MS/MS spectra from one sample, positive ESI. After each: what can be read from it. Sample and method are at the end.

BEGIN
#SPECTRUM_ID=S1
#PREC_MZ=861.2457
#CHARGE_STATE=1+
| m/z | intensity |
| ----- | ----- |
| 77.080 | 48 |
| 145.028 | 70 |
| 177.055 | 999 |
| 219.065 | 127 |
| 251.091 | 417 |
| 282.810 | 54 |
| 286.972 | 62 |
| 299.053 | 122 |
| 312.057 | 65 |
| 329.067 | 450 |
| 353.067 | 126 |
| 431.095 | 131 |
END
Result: Ion formula C40H45O21+; adduct and structure open. Estimated probability 0.94. RT = 137 s.
Fragment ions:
353.067 = C19H13O7+
329.067 = C17H13O7+
286.972 = C2H7O16+
251.091 = C13H15O5+
219.065 = C12H11O4+
177.055 = C10H9O3+
145.028 = C9H5O2+

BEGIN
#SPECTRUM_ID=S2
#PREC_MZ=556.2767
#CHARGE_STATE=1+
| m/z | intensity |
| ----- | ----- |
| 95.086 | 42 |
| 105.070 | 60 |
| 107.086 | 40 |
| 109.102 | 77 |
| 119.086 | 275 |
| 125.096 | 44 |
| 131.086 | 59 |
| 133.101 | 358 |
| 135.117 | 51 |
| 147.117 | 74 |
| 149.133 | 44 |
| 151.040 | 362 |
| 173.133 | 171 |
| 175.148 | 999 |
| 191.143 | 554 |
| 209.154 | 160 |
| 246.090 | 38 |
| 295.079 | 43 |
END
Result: Ion C27H42NO11+, likely [M+NH4]+ of C27H38O11; structure open. Class: Tannins. Estimated probability 0.97. RT = 170 s.
Fragment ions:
209.154 = C13H21O2+
191.143 = C13H19O+
175.148 = C13H19+
173.133 = C13H17+
151.040 = C8H7O3+
149.133 = C11H17+
147.117 = C11H15+
135.117 = C10H15+
133.101 = C10H13+
131.086 = C10H11+
125.096 = C8H13O+
119.086 = C9H11+
109.102 = C8H13+
105.070 = C8H9+
95.086 = C7H11+

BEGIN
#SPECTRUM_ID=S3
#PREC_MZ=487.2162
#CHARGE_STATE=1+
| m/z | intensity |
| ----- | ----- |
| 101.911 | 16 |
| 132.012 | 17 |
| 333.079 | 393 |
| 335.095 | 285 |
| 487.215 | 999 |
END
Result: Ion formula C21H36NaO11+; adduct and structure open. Class: Fatty Acyls. Estimated probability 0.95. RT = 145 s.
Fragment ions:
487.215 = C21H36NaO11+ precursor
335.095 = C11H20NaO10+ loss of C10H16O
333.079 = C11H18NaO10+ loss of C10H18O
Possible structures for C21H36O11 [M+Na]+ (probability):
C=CC(C)(CCC=C(C)CO)OC1OC(COC2OCC(O)C(O)C2O)C(O)C(O)C1O, p=35%
C=CC(C)(CCC=C(C)CO)OC1OC(COC2OCC(O)(CO)C2O)C(O)C(O)C1O, p=9%
none of these, p=56%

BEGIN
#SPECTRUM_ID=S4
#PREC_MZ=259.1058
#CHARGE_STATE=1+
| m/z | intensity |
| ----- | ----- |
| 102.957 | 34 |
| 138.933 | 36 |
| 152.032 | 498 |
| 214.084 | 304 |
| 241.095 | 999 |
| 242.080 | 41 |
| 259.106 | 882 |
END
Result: Ion C12H16N2NaO3+, likely [M+Na]+ of C12H16N2O3; structure open. Class: Carboxylic acids and derivatives. Estimated probability 0.99. RT = 70 s.
Fragment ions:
259.106 = C12H16N2NaO3+ precursor
242.080 = C12H13NNaO3+ loss of NH3
241.095 = C12H14N2NaO2+ loss of H2O
214.084 = C11H13NNaO2+ loss of CH3NO
152.032 = C5H7NNaO3+ loss of C7H9N
Possible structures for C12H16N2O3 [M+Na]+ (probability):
2-amino-5-(benzylamino)-5-oxopentanoic acid, NC(CCC(=O)NCc1ccccc1)C(=O)O (in silico), p=13%
2-amino-5-(4-methylanilino)-5-oxopentanoic acid, Cc1ccc(NC(=O)CCC(N)C(=O)O)cc1, p=12%
none of these, p=75%

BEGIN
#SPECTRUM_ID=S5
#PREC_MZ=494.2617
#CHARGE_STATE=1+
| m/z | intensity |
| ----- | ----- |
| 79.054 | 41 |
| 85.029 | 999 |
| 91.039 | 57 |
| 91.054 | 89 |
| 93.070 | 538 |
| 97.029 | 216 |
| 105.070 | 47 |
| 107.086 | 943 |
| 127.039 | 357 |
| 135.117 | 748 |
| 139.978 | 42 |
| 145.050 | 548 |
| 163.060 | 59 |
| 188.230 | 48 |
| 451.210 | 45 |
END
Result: Ion C22H40NO11+, likely [M+NH4]+ of C22H36O11; structure open. Class: Prenol lipids. Estimated probability 0.99. RT = 178 s.
Fragment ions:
163.060 = C6H11O5+
145.050 = C6H9O4+
135.117 = C10H15+
127.039 = C6H7O3+
107.086 = C8H11+
105.070 = C8H9+
97.029 = C5H5O2+
93.070 = C7H9+
91.054 = C7H7+
91.039 = C3H7O3+
85.029 = C4H5O2+
79.054 = C6H7+

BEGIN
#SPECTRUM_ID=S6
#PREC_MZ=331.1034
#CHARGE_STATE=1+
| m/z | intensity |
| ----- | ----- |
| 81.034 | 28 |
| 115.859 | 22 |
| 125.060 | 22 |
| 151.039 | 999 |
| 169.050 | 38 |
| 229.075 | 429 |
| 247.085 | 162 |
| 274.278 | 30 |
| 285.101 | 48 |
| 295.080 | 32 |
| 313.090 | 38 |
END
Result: Ion formula C14H19O9+; adduct and structure open. Estimated probability 0.97. RT = 159 s.
Fragment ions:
151.039 = C8H7O3+ loss of C6H12O6

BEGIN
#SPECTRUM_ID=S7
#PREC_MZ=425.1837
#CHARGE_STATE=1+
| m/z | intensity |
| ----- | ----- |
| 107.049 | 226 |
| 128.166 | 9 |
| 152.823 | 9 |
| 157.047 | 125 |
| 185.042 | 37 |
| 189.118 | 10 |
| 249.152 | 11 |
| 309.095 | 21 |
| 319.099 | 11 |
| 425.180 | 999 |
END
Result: No confident match or formula. RT = 91 s

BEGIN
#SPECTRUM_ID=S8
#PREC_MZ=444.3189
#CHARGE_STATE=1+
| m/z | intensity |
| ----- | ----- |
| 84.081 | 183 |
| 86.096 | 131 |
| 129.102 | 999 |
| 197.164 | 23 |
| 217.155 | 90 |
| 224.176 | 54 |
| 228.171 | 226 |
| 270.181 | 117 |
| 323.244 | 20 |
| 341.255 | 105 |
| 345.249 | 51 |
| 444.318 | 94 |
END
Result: Ion C21H42N5O5+, likely [M+H]+ of C21H41N5O5; structure open. Estimated probability 0.99. RT = 111 s.
Fragment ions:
444.318 = C21H42N5O5+ precursor
345.249 = C16H33N4O4+ loss of C5H9NO
341.255 = C17H33N4O3+ loss of C4H9NO2
270.181 = C13H24N3O3+ loss of C8H18N2O2
228.171 = C11H22N3O2+
224.176 = C12H22N3O+
217.155 = C10H21N2O3+
129.102 = C6H13N2O+
86.096 = C5H12N+
84.081 = C5H10N+

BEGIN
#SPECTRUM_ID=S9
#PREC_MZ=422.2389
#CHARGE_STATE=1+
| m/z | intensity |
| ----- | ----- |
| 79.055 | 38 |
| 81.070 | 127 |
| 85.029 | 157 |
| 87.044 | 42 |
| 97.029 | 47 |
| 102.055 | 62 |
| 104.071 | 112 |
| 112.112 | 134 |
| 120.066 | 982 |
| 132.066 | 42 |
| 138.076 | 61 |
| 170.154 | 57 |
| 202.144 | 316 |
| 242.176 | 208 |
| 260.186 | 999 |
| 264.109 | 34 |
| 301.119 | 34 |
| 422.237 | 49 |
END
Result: Ion formula C19H36NO9+; adduct and structure open. Estimated probability 0.94. RT = 175 s.
Fragment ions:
422.237 = C19H36NO9+ precursor
260.186 = C13H26NO4+ loss of C6H10O5
242.176 = C13H24NO3+ loss of C6H12O6
202.144 = C10H20NO3+
170.154 = C10H20NO+
138.076 = C4H12NO4+
132.066 = C5H10NO3+
120.066 = C4H10NO3+
112.112 = C7H14N+
104.071 = C4H10NO2+
102.055 = C4H8NO2+
97.029 = C5H5O2+
87.044 = C4H7O2+
85.029 = C4H5O2+
81.070 = C6H9+

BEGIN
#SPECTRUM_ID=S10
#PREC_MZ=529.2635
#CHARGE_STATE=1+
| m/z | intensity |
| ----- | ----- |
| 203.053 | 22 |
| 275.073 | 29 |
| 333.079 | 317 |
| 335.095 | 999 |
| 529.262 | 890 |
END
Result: Ion C24H42NaO11+, likely [M+Na]+ of C24H42O11; structure open. Estimated probability 0.98. RT = 167 s.
Fragment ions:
529.262 = C24H42NaO11+ precursor
335.095 = C11H20NaO10+ loss of C13H22O
333.079 = C11H18NaO10+ loss of C13H24O

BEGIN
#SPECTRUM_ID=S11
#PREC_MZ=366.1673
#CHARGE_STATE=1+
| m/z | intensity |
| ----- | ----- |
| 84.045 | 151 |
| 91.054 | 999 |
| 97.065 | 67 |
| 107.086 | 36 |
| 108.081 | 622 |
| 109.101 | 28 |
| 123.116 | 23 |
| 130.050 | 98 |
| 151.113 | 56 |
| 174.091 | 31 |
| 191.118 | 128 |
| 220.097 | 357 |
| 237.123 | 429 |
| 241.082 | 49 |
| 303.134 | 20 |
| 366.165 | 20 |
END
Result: Ion C17H24N3O6+, likely [M+H]+ of C17H23N3O6; structure open. Class: Carboxylic acids and derivatives. Estimated probability 0.99. RT = 92 s.
Fragment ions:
366.165 = C17H24N3O6+ precursor
241.082 = C10H13N2O5+ loss of C7H11NO
237.123 = C12H17N2O3+ loss of C5H7NO3
220.097 = C12H14NO3+ loss of C5H10N2O3
191.118 = C11H15N2O+ loss of C6H9NO5
151.113 = C10H15O+
130.050 = C5H8NO3+
108.081 = C7H10N+
97.065 = C6H9O+
91.054 = C7H7+
84.045 = C4H6NO+
Possible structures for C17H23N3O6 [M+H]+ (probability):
NC(CCC(=O)NC(CCC(=O)NCc1ccccc1)C(=O)O)C(=O)O (in silico), p=23%
none of these, p=77%

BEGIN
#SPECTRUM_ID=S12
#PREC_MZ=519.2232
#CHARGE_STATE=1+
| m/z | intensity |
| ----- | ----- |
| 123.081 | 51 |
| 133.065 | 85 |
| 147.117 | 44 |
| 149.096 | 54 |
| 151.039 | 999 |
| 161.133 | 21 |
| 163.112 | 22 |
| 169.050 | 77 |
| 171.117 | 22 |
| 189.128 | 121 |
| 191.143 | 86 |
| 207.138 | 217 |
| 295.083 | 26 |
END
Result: Ion formula C27H35O10+; adduct and structure open. Class: Tannins. Estimated probability 0.97. RT = 179 s.
Fragment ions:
207.138 = C13H19O2+
191.143 = C13H19O+
189.128 = C13H17O+
169.050 = C8H9O4+
151.039 = C8H7O3+
149.096 = C10H13O+
147.117 = C11H15+
133.065 = C9H9O+
123.081 = C8H11O+

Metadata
Organism: Cucumis melo
Mass spectrometer: Q Exactive
Sample: material: stem 2; treatment: Bacillus FZB42
Dataset: bacterized plants
